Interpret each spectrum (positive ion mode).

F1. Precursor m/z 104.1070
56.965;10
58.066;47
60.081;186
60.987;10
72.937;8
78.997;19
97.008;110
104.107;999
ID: Best structure, with high confidence: Choline, C[N+](C)(C)CCO (C5H14NO, [M]+). Class: Organonitrogen compounds. RT = 0.3 min.
Fragment ions: 104.107 = C5H14NO+ precursor; 60.081 = C3H10N+ protonated trimethylamine; 58.066 = C3H8N+ dimethyliminium
Candidates for C5H14NO [M]+, with the chance of each: 0.94 Choline, C[N+](C)(C)CCO; 0.06 not listed

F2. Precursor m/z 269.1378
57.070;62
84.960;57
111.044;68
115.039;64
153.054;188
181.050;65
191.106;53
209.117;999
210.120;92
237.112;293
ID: Ion C14H21O5+, likely [M+H]+ of C14H20O5; structure open. RT = 6.0 min.
Fragment ions: 237.112 = C13H17O4+ (CH4O lost); 209.117 = C12H17O3+ (C2H4O2 lost); 191.106 = C12H15O2+ (C2H6O3 lost); 181.050 = C9H9O4+ (C5H12O lost); 153.054 = C8H9O3+; 115.039 = C5H7O3+; 111.044 = C6H7O2+; 57.070 = C4H9+
Candidates for C14H20O5 [M+H]+, with the chance of each: 0.17 methyl 5-(4,4-dimethyl-2,6-dioxocyclohexyl)-5-oxopentanoate, COC(=O)CCCC(=O)C1C(=O)CC(C)(C)CC1=O; 0.12 COC(=O)CC1CCOC(=O)C12CC(C)(C)CC2=O; 0.04 COC(=O)CCC(O)=C1C(=O)CC(C)(C)C(C)C1=O (in silico); 0.67 not listed

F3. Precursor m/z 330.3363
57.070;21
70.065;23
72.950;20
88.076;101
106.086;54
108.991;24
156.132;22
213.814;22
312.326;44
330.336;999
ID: Ion formula C20H44NO2+; adduct and structure open. RT = 6.4 min.
Fragment ions: 330.336 = C20H44NO2+ precursor; 312.326 = C20H42NO+ (H2O lost); 57.070 = C4H9+

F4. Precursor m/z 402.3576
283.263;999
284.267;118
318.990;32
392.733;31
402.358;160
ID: Ion formula C23H48NO4+; adduct and structure open. RT = 6.7 min.
Fragment ions: 402.358 = C23H48NO4+ precursor; 283.263 = C18H35O2+

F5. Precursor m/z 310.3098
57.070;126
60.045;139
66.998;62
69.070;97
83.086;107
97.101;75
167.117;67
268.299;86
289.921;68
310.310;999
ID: Ion formula C20H40NO+; adduct and structure open. RT = 11.9 min.
Fragment ions: 310.310 = C20H40NO+ precursor; 268.299 = C18H38N+ (C2H2O lost); 97.101 = C7H13+; 83.086 = C6H11+; 69.070 = C5H9+; 60.045 = C2H6NO+; 57.070 = C4H9+
Candidates for C20H39NO [M+H]+, with the chance of each: 0.14 N-[(Z)-octadec-9-enyl]acetamide, CCCCCCCCC=CCCCCCCCCNC(C)=O; 0.86 not listed

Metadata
MS platform: Q Exactive
Run type: blank
Project: SEED - Saliva Dataset
Tags: saliva, human, SEED
